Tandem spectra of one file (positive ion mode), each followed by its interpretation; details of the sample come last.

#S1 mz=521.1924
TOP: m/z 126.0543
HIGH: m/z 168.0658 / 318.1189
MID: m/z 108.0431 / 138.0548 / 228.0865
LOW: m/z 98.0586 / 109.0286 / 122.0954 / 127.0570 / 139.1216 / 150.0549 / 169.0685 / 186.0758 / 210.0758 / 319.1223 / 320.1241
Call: (DAG)(NAM)-None, CC(=O)NC1C(OC2C(CO)OC(O)C(NC(C)=O)C2OC(C)C(=O)O)OC(COC(C)=O)C(O)C1O or a close isomer (C21H34N2O14, [M+H-H2O]+). Likely class: Organooxygen compounds. Eluted at 1.8 min.
Ranked candidates for C21H34N2O14 [M+H-H2O]+: (DAG)(NAM)-None, CC(=O)NC1C(OC2C(CO)OC(O)C(NC(C)=O)C2OC(C)C(=O)O)OC(COC(C)=O)C(O)C1O: 24% | (NAG)(DAM)-None, CC(=O)NC1C(OC2C(COC(C)=O)OC(O)C(NC(C)=O)C2OC(C)C(=O)O)OC(CO)C(O)C1O: 7% | CC(=O)NC1C(O)OC(CO)C(OC2OC(COC(C)=O)C(O)C(OC(C)C(=O)O)C2NC(C)=O)C1O (in silico): 4% | not listed: 65%
Fragment ions: 98.0586 C5H8NO+ | 108.0431 C6H6NO+ | 126.0543 C6H8NO2+ | 138.0548 C7H8NO2+ | 150.0549 C8H8NO2+ | 168.0658 C8H10NO3+ | 186.0758 C8H12NO4+ | 228.0865 C10H14NO5+ | 318.1189 C13H20NO8+

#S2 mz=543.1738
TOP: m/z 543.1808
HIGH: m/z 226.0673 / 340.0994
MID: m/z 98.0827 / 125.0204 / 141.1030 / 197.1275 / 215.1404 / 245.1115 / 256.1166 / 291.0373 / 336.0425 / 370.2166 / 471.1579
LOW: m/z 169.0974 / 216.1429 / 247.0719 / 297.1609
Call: The ion is C21H32N2NaO13+. This ion alone may not settle the call. Eluted at 1.9 min.
Fragment ions: 141.1030 C7H13N2O+ | 340.0994 C13H19NNaO8+ | 543.1808 precursor

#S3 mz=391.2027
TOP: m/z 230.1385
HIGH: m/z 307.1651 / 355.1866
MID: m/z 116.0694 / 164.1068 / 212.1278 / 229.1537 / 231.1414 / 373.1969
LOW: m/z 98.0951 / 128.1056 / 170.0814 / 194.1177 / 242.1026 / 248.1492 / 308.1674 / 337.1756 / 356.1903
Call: Ion C17H31N2O8+, likely [M+H]+ of C17H30N2O8; structure open. Likely class: Carboxylic acids and derivatives. Eluted at 2.0 min.
Ranked candidates for C17H30N2O8 [M+H]+: CC(C)CC(NCC(=O)C(O)C(O)C(O)CO)C(=O)N1CCCC1C(=O)O (in silico): 17% | CCC(C)C(NCC(=O)C(O)C(O)C(O)CO)C(=O)N1CCCC1C(=O)O (in silico): 3% | not listed: 80%
Fragment ions: 98.0951 C6H12N+ | 116.0694 C5H10NO2+ | 128.1056 C7H14NO+ | 164.1068 C10H14NO+ | 170.0814 C8H12NO3+ | 194.1177 C11H16NO2+ | 212.1278 C11H18NO3+ | 229.1537 C11H21N2O3+ | 230.1385 C11H20NO4+ | 242.1026 C11H16NO5+ | 248.1492 C11H22NO5+ | 307.1651 C16H23N2O4+ (CH8O4 lost) | 337.1756 C17H25N2O5+ (3 H2O lost) | 355.1866 C17H27N2O6+ (2 H2O lost) | 373.1969 C17H29N2O7+ (H2O lost)

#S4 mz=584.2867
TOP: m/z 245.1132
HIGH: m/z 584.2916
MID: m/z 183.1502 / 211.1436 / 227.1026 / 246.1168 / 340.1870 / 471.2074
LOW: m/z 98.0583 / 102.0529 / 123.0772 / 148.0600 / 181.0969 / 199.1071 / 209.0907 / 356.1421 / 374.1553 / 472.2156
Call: Ion C26H42N5O10+, likely [M+H]+ of C26H41N5O10; structure open. Eluted at 3.7 min.
Ranked candidates for C26H41N5O10 [M+H]+: CCC(C)C(N)C(=O)N1CCCC1C(=O)NC(CCC(=O)O)C(=O)N1CCCC1C(=O)NC(CCC(=O)O)C(=O)O (in silico): 10% | CC(C)CC(N)C(=O)N1CCCC1C(=O)NC(CCC(=O)O)C(=O)N1CCCC1C(=O)NC(CCC(=O)O)C(=O)O (in silico): 4% | not listed: 86%
Fragment ions: 181.0969 C9H13N2O2+ | 183.1502 C10H19N2O+ | 199.1071 C9H15N2O3+ | 209.0907 C10H13N2O3+ | 211.1436 C11H19N2O2+ | 584.2916 precursor

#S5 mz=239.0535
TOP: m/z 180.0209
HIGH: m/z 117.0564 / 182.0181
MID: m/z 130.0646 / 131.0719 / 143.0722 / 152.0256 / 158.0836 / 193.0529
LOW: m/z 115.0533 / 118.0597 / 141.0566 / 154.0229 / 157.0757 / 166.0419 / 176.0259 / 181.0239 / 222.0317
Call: Ion C11H12ClN2O2+, likely [M+H]+ of C11H11ClN2O2; structure open. Eluted at 4.1 min.
Ranked candidates for C11H11ClN2O2 [M+H]+: NC(Cc1c[nH]c2cc(Cl)ccc12)C(=O)O: 13% | NC(Cc1c[nH]c2c(Cl)cccc12)C(=O)O: 11% | 2-amino-3-(4-chloro-1H-indol-3-yl)propanoic acid, NC(Cc1c[nH]c2cccc(Cl)c12)C(=O)O: 5% | not listed: 71%
Fragment ions: 115.0533 C9H7+ | 130.0646 C9H8N+ | 152.0256 C8H7ClN+ (C3H5NO2 lost) | 157.0757 C10H9N2+ (CH3ClO2 lost) | 166.0419 C9H9ClN+ (C2H3NO2 lost) | 176.0259 C10H7ClN+ (CH5NO2 lost) | 180.0209 C9H7ClNO+ (C2H5NO lost) | 193.0529 C10H10ClN2+ (CH2O2 lost) | 222.0317 C11H9ClNO2+ (NH3 lost)

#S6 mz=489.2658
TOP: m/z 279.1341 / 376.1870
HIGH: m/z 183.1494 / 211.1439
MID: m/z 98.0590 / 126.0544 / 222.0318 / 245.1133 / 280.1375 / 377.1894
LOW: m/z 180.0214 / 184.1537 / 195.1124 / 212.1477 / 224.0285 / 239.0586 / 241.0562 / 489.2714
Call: Ion C25H37N4O6+, likely [M+H]+ of C25H36N4O6; structure open. Likely class: Polypeptides. Eluted at 4.2 min.
Ranked candidates for C25H36N4O6 [M+H]+: CCC(C)C(N)C(=O)N1CCCC1C(=O)N1CCCC1C(=O)NC(Cc1ccc(O)cc1)C(=O)O (in silico): 7% | CC(C)CC(N)C(=O)N1CCCC1C(=O)N1CCCC1C(=O)NC(Cc1ccc(O)cc1)C(=O)O (in silico): 5% | not listed: 88%
Fragment ions: 98.0590 C5H8NO+ | 126.0544 C6H8NO2+ | 183.1494 C10H19N2O+ | 195.1124 C10H15N2O2+ | 211.1439 C11H19N2O2+ | 224.0285 C8H6N3O5+ | 241.0562 C8H9N4O5+ | 489.2714 precursor

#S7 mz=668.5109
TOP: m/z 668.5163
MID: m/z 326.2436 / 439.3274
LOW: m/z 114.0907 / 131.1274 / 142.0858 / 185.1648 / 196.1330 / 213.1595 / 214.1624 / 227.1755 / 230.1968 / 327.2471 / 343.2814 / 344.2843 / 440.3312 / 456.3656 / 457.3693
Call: The ion is C33H66N9O5+. Likely class: Carboxylic acids and derivatives. Eluted at 4.9 min.
Fragment ions: 114.0907 C6H12NO+ | 142.0858 C7H12NO2+ | 185.1648 C10H21N2O+ | 196.1330 C11H18NO2+ | 213.1595 C11H21N2O2+ | 230.1968 C10H24N5O+ | 668.5163 precursor

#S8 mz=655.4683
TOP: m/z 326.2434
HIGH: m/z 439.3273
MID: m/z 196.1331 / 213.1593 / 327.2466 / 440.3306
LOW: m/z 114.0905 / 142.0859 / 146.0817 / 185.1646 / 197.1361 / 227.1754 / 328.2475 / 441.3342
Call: Ion C33H63N6O7+, likely [M+H]+ of C33H62N6O7; structure open. Likely class: Carboxylic acids and derivatives. Eluted at 6.3 min.
Fragment ions: 142.0859 C7H12NO2+ | 146.0817 C6H12NO3+ | 185.1646 C10H21N2O+ | 196.1331 C11H18NO2+ | 213.1593 C11H21N2O2+ | 439.3273 C23H43N4O4+

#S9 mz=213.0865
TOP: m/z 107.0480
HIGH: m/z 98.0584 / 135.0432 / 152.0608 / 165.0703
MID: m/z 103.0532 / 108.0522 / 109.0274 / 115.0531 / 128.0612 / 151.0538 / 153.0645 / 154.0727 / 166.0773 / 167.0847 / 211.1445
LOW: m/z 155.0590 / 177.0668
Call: The ion is C14H13O2+. Eluted at 6.4 min.
Fragment ions: 103.0532 C8H7+ | 107.0480 C7H7O+ | 109.0274 C6H5O2+ | 115.0531 C9H7+ (C5H6O2 lost) | 135.0432 C8H7O2+ (C6H6 lost) | 151.0538 C12H7+ (C2H6O2 lost) | 165.0703 C13H9+ (CH4O2 lost) | 167.0847 C13H11+ (CH2O2 lost) | 177.0668 C14H9+ (2 H2O lost)

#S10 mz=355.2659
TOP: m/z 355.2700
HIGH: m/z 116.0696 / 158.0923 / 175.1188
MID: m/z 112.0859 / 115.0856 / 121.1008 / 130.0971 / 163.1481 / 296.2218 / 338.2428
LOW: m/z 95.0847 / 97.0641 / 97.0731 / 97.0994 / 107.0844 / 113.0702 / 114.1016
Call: Ion C18H35N4O3+, likely [M+H]+ of C18H34N4O3; structure open. Likely class: Carboxylic acids and derivatives. Eluted at 7.5 min.
Fragment ions: 95.0847 C7H11+ | 97.0641 C6H9O+ | 97.0994 C7H13+ | 107.0844 C8H11+ | 112.0859 C5H10N3+ | 113.0702 C5H9N2O+ | 114.1016 C5H12N3+ | 115.0856 C5H11N2O+ | 116.0696 C5H10NO2+ | 121.1008 C9H13+ | 130.0971 C5H12N3O+ | 158.0923 C6H12N3O2+ | 163.1481 C12H19+ | 175.1188 C6H15N4O2+ | 296.2218 C17H30NO3+ (CH5N3 lost) | 338.2428 C18H32N3O3+ (NH3 lost) | 355.2700 precursor

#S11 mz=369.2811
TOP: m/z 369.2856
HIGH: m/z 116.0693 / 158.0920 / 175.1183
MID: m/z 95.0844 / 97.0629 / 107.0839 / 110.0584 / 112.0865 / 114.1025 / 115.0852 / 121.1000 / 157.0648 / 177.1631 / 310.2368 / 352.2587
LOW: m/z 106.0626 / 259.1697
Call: Ion C19H37N4O3+, likely [M+H]+ of C19H36N4O3; structure open. Eluted at 7.9 min.
Fragment ions: 95.0844 C7H11+ | 107.0839 C8H11+ | 110.0584 C6H8NO+ | 112.0865 C5H10N3+ | 114.1025 C5H12N3+ | 115.0852 C5H11N2O+ | 116.0693 C5H10NO2+ | 121.1000 C9H13+ | 157.0648 C11H9O+ | 158.0920 C6H12N3O2+ | 175.1183 C6H15N4O2+ | 177.1631 C13H21+ | 310.2368 C18H32NO3+ (CH5N3 lost) | 352.2587 C19H34N3O3+ (NH3 lost) | 369.2856 precursor

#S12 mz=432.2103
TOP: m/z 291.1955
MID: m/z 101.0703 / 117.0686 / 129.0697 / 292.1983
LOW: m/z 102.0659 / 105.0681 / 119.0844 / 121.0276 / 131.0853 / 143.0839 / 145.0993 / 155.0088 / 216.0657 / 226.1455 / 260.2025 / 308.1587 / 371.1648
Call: Lipid: LPE 15:4 (C20H34NO7P, [M+H]+). Eluted at 8.0 min.
Fragment ions: 105.0681 C8H9+ | 117.0686 C9H9+ | 119.0844 C9H11+ | 121.0276 C7H5O2+ | 129.0697 C10H9+ | 131.0853 C10H11+ | 143.0839 C11H11+ | 145.0993 C11H13+ | 155.0088 C3H8O5P+ | 216.0657 C12H10NO3+ | 291.1955 C18H27O3+ | 308.1587 C13H27NO5P+

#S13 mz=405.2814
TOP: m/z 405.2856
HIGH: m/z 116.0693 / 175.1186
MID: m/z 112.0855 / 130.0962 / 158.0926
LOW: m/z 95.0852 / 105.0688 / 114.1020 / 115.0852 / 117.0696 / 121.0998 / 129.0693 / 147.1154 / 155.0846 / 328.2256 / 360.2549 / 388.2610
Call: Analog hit: FA 22:4 amide of arginine | [M+H]+ | delta -84.0939 | -C6H12. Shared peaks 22, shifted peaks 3. So [M+H]+ of C22H36N4O3. Treat the relationship as a lead only. Eluted at 8.1 min.
Fragment ions: 95.0852 C7H11+ | 105.0688 C8H9+ | 112.0855 C5H10N3+ | 114.1020 C5H12N3+ | 115.0852 C5H11N2O+ | 116.0693 C5H10NO2+ | 117.0696 C9H9+ | 121.0998 C9H13+ | 130.0962 C5H12N3O+ | 147.1154 C11H15+ | 158.0926 C6H12N3O2+ | 175.1186 C6H15N4O2+ | 388.2610 C22H34N3O3+ (NH3 lost) | 405.2856 precursor

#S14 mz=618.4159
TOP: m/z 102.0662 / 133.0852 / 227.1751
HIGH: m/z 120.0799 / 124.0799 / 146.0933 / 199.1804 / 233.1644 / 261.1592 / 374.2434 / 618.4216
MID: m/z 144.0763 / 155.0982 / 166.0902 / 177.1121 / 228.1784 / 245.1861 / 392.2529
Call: Ion C33H56N5O6+, likely [M+H]+ of C33H55N5O6; structure open. Eluted at 8.2 min.
Fragment ions: 102.0662 C3H8N3O+ | 120.0799 C8H10N+ | 144.0763 C5H10N3O2+ | 199.1804 C11H23N2O+ | 227.1751 C12H23N2O2+ | 233.1644 C14H21N2O+ | 374.2434 C21H32N3O3+ | 392.2529 C21H34N3O4+ | 618.4216 precursor

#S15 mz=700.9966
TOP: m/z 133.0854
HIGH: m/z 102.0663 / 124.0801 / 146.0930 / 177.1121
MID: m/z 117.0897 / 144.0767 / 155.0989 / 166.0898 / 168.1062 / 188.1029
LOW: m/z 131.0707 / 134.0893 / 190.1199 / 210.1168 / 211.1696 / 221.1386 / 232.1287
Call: Formula only (level 4): C18H20BrF3N4O17, [M+H]+. Eluted at 8.3 min.
Fragment ions: 102.0663 C3H8N3O+ | 117.0897 C6H13O2+ | 133.0854 C6H13O3+ | 144.0767 C5H10N3O2+ | 188.1029 C7H14N3O3+

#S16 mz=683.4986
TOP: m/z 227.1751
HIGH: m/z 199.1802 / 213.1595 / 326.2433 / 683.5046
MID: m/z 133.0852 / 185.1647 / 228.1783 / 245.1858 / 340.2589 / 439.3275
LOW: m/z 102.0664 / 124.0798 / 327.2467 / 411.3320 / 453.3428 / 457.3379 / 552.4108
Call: Ion C35H67N6O7+, likely [M+H]+ of C35H66N6O7; structure open. Eluted at 8.4 min.
Fragment ions: 102.0664 C3H8N3O+ | 185.1647 C10H21N2O+ | 199.1802 C11H23N2O+ | 213.1595 C11H21N2O2+ | 227.1751 C12H23N2O2+ | 411.3320 C22H43N4O3+ | 439.3275 C23H43N4O4+ | 453.3428 C24H45N4O4+ | 457.3379 C23H45N4O5+ | 683.5046 precursor

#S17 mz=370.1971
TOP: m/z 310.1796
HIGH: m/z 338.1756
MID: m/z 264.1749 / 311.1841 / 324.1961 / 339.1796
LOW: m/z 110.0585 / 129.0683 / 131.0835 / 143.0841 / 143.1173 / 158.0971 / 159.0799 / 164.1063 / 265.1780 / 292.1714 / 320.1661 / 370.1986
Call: The ion is C22H28NO4+. Eluted at 8.4 min.
Fragment ions: 110.0585 C6H8NO+ | 129.0683 C10H9+ | 131.0835 C10H11+ | 159.0799 C11H11O+ | 264.1749 C19H22N+ | 310.1796 C20H24NO2+ (C2H4O2 lost) | 320.1661 C21H22NO2+ (CH6O2 lost) | 324.1961 C21H26NO2+ (CH2O2 lost) | 338.1756 C21H24NO3+ (CH4O lost) | 370.1986 precursor

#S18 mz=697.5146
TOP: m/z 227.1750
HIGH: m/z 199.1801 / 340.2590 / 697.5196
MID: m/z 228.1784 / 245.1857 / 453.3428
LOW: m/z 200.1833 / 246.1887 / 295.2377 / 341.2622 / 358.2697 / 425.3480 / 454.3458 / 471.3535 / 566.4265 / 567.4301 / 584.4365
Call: Ion C36H69N6O7+, likely [M+H]+ of C36H68N6O7; structure open. Likely class: Carboxylic acids and derivatives. Eluted at 8.7 min.
Ranked candidates for C36H68N6O7 [M+H]+: CC(C)CC(N)C(=O)NC(CC(C)C)C(=O)NC(CC(C)C)C(=O)NC(CC(C)C)C(=O)NC(CC(C)C)C(=O)NC(CC(C)C)C(=O)O: 33% | not listed: 67%
Fragment ions: 199.1801 C11H23N2O+ | 227.1750 C12H23N2O2+ | 425.3480 C23H45N4O3+ | 453.3428 C24H45N4O4+ | 471.3535 C24H47N4O5+ | 697.5196 precursor

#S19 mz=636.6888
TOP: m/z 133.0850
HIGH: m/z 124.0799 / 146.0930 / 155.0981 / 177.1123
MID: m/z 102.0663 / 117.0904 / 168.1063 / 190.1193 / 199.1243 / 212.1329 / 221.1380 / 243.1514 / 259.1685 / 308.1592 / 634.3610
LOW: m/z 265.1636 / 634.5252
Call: No confident match or formula. Eluted at 8.8 min.

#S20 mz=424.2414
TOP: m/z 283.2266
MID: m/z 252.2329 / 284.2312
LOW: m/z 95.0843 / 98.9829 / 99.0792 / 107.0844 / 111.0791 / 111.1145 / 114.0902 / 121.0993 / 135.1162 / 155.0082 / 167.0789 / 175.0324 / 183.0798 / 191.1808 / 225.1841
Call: Fragments are those of a lysophosphatidylethanolamine. Mass fits LPE 14:1, C19H38NO7P, as [M+H]+. Eluted at 8.9 min.
Fragment ions: 98.9829 H4O4P+ | 99.0792 C6H11O+ | 111.0791 C7H11O+ | 111.1145 C8H15+ | 114.0902 C6H12NO+ | 121.0993 C9H13+ | 155.0082 C3H8O5P+ | 225.1841 C14H25O2+ | 252.2329 C16H30NO+ | 283.2266 C17H31O3+

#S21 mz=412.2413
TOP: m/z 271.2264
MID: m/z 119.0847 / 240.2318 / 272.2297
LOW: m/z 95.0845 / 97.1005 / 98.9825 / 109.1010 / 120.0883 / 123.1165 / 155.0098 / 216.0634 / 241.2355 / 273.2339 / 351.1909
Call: LPE 13:0, C18H38NO7P, [M+H]+; lysophosphatidylethanolamine by its class-specific fragments. Eluted at 8.9 min.
Fragment ions: 109.1010 C8H13+ | 119.0847 C9H11+ | 155.0098 C3H8O5P+ | 240.2318 C15H30NO+ | 271.2264 C16H31O3+

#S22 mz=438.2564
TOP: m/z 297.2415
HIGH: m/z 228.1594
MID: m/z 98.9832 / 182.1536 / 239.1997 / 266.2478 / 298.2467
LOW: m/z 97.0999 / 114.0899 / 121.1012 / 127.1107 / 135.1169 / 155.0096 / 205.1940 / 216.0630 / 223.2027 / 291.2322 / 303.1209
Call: Lipid: LPE 15:1 (C20H40NO7P, [M+H]+). Double-bond position and branching are not determined. Eluted at 9.4 min.
Fragment ions: 97.0999 C7H13+ | 98.9832 H4O4P+ | 114.0899 C6H12NO+ | 121.1012 C9H13+ | 127.1107 C8H15O+ | 135.1169 C10H15+ | 155.0096 C3H8O5P+ | 182.1536 C11H20NO+ | 205.1940 C15H25+ | 223.2027 C15H27O+ | 228.1594 C12H22NO3+ | 239.1997 C15H27O2+ | 266.2478 C17H32NO+ | 291.2322 C19H31O2+ | 297.2415 C18H33O3+

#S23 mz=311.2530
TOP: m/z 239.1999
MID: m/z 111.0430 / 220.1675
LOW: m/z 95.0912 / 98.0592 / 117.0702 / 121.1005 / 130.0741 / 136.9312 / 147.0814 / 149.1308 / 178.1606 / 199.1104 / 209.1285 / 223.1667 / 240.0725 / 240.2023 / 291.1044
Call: The ion is C19H35O3+. May be an in-source fragment. Eluted at 9.9 min.
Fragment ions: 111.0430 C6H7O2+ | 117.0702 C9H9+ | 121.1005 C9H13+ | 147.0814 C10H11O+ | 149.1308 C11H17+ | 223.1667 C14H23O2+ (C5H12O lost) | 239.1999 C15H27O2+ (C4H8O lost)

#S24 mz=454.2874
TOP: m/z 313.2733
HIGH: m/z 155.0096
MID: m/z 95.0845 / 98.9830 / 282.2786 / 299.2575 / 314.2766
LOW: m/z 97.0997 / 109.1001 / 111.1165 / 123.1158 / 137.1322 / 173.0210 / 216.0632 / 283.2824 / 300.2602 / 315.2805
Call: Level 3: LPE 16:0 | C21H44NO7P | [M+H]+. Eluted at 10.5 min.
Fragment ions: 95.0845 C7H11+ | 98.9830 H4O4P+ | 155.0096 C3H8O5P+ | 282.2786 C18H36NO+ | 299.2575 C18H35O3+ | 313.2733 C19H37O3+

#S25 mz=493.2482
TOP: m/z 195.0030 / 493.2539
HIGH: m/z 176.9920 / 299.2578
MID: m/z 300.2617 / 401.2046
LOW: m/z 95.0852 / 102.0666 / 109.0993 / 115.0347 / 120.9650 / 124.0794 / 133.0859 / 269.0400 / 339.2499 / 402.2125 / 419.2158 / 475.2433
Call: Lipid LPG 15:0 (C21H43O9P, [M+Na]+); chains and positions are not fixed. Eluted at 10.6 min.
Fragment ions: 115.0347 C3H8NaO3+ | 133.0859 C6H13O3+ | 299.2578 C18H35O3+ | 475.2433 C21H41NaO8P+ (H2O lost) | 493.2539 precursor

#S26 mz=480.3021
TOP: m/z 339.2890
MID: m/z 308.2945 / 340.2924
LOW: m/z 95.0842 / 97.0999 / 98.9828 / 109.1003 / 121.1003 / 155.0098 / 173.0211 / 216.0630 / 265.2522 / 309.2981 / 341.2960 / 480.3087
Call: Ion C23H47NO7P+, likely [M+H]+ of C23H46NO7P; structure open. Likely class: Glycerophospholipids. Eluted at 10.8 min.
Fragment ions: 95.0842 C7H11+ | 97.0999 C7H13+ | 155.0098 C3H8O5P+ | 308.2945 C20H38NO+ | 339.2890 C21H39O3+ | 480.3087 precursor

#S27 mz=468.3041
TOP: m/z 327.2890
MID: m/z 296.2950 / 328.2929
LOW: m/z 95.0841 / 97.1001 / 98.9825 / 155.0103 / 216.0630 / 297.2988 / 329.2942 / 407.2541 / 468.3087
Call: lysophosphatidylethanolamine; LPE 17:0; C22H46NO7P; [M+H]+. Eluted at 11.0 min.
Fragment ions: 296.2950 C19H38NO+ | 327.2890 C20H39O3+ | 468.3087 precursor

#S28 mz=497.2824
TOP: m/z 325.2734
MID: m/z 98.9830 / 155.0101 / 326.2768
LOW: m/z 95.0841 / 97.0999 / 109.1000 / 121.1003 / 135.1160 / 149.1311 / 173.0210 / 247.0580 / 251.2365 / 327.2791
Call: Ion C23H46O9P+, likely [M+H]+ of C23H45O9P; structure open. Likely class: Glycerophospholipids. Eluted at 11.3 min.
Fragment ions: 95.0841 C7H11+ | 98.9830 H4O4P+ | 325.2734 C20H37O3+

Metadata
Organism: Photorhabdus or Xenorhabdus
Acquired on: impact
Study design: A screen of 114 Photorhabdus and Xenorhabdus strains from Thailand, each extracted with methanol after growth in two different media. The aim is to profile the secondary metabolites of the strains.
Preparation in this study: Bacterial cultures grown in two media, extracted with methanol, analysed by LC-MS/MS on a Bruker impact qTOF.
Material: bacterial culture extract
Extract: methanol
Method: Bruker impact qTOF LC-MS/MS
Project: PhotoXeno Thai screen
